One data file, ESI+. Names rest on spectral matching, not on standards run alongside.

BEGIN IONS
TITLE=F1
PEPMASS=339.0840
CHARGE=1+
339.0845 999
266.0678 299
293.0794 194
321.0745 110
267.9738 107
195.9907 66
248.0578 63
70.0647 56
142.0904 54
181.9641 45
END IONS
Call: Unknown. It comes off at 2.3 min.

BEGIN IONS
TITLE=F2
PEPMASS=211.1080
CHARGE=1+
70.0650 999 C4H8N+
85.0395 653 C3H5N2O+
86.0963 506 C5H12N+
113.1072 350 C6H13N2+ loss of C4H2O3
141.1022 306 C7H13N2O+ loss of C3H2O2
98.0599 230 C5H8NO+
96.0807 212 C6H10N+
69.0697 137 C5H9+
113.0345 126 C4H5N2O2+ loss of C6H10O
73.0395 91 C2H5N2O+
END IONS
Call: Likely formula C10H14N2O3 ([M+H]+, ion C10H15N2O3+). Class: Carboxylic acids and derivatives. It comes off at 2.4 min.
Structure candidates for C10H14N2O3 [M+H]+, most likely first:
CC(=O)N1C(=O)C2CCCN2C(=O)C1C: 6%
Cyclic-Pro-hyp, O=C1C2CC(O)CN2C(=O)C2CCCN12: 4%
other: 90%

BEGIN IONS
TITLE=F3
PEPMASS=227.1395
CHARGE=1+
86.0968 999 C5H12N+
86.0604 643 C4H8NO+
68.0498 388 C4H6N+
114.0556 231 C5H8NO2+
227.1412 125 C11H19N2O3+ precursor
70.0654 95 C4H8N+
153.1397 67
114.0920 62 C6H12NO+
72.0447 56 C3H6NO+
181.1350 52
END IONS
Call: Formula C11H18N2O3, ion [M+H]+. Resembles cyclo(L-Leu-L-4-Hyp) (CC(C)CC1NC(=O)C2CC(O)CN2C1=O) but not peak for peak; possibly an isomer. Compound class: Carboxylic acids and derivatives. It comes off at 2.3 min.

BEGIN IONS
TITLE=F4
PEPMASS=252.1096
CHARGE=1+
192.0879 999 C8H10N5O+ loss of C2H4O2
91.0539 255 C7H7+
58.0649 213 C3H8N+
166.0722 184 C6H8N5O+ loss of C4H6O2
252.1096 120 C10H14N5O3+ precursor
202.0723 106 C9H8N5O+ loss of CH6O2
167.0564 104 C6H7N4O2+ loss of C4H7NO
219.0752 78
149.0457 69 C6H5N4O+
234.0985 57 C10H12N5O2+ loss of H2O
END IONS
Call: Likely formula C10H13N5O3 ([M+H]+, ion C10H14N5O3+). It comes off at 2.2 min.

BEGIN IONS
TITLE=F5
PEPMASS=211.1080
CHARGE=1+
85.0395 999 C3H5N2O+
113.1072 605 C6H13N2+ loss of C4H2O3
141.1022 533 C7H13N2O+ loss of C3H2O2
70.0650 505 C4H8N+
96.0807 377 C6H10N+
86.0963 359 C5H12N+
69.0697 220 C5H9+
73.0395 185 C2H5N2O+
98.0599 111 C5H8NO+
84.0806 87 C5H10N+
END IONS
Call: The ion is C10H15N2O3+. Class: Carboxylic acids and derivatives. It comes off at 2.2 min.

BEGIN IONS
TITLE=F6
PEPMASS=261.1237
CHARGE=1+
120.0807 999 C8H10N+
86.0599 325 C4H8NO+
70.0650 260 C4H8N+
68.0493 205 C4H6N+
136.0757 193 C8H10NO+
114.0549 158 C5H8NO2+
122.0712 101
81.0446 95 C4H5N2+
107.0491 94 C7H7O+
98.0599 65 C5H8NO+
END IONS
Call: Likely formula C14H16N2O3 ([M+H]+, ion C14H17N2O3+). Class: Carboxylic acids and derivatives. It comes off at 2.3 min.
Structure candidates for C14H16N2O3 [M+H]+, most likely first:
cyclo(Phe-4-Hyp), O=C1C(Cc2ccccc2)N=C(O)C2CC(O)CN12: 30%
cyclo(tyrosyl-prolyl), O=C1NC(Cc2ccc(O)cc2)C(=O)N2CCCC12: 27%
cyclo(-L-Phe-D-6-Hyp), O=C1C(Cc2ccccc2)N=C(O)C2(O)CCCN12: 9%
O=C1NC(Cc2ccccc2)C(=O)N2CCC(O)C12: 3%
other: 31%

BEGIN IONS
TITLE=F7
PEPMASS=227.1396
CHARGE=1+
86.0962 999 C5H12N+
86.0599 617 C4H8NO+
68.0493 386 C4H6N+
114.0549 223 C5H8NO2+
227.1395 126 C11H19N2O3+ precursor
70.0650 89 C4H8N+
153.1386 71 C9H17N2+ loss of C2H2O3
114.0912 57 C6H12NO+
72.0442 48 C3H6NO+
136.1121 45 C9H14N+ loss of C2H5NO3
END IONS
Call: Formula C11H18N2O3, ion [M+H]+. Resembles cyclo(L-Leu-L-4-Hyp) (CC(C)CC1NC(=O)C2CC(O)CN2C1=O) but not peak for peak; possibly an isomer. (Organic acids and derivatives > Carboxylic acids and derivatives). It comes off at 2.2 min.

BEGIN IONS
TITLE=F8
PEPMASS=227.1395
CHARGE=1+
141.1023 999 C7H13N2O+ loss of C4H6O2
85.0395 834 C3H5N2O+
113.1072 621 C6H13N2+
96.0807 355 C6H10N+
86.0963 310 C5H12N+
211.1083 227 C10H15N2O3+ loss of CH4
87.0997 164
86.0599 150 C4H8NO+
73.0395 138 C2H5N2O+
69.0697 133 C5H9+
END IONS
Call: Likely formula C11H18N2O3 ([M+H]+, ion C11H19N2O3+). Class: Carboxylic acids and derivatives. It comes off at 2.2 min.

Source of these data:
Source: Escherichia coli
MS platform: Orbitrap ID-X
Run details: method: Orbitrap ID-X LC-MS/MS; extract: butanol
Study: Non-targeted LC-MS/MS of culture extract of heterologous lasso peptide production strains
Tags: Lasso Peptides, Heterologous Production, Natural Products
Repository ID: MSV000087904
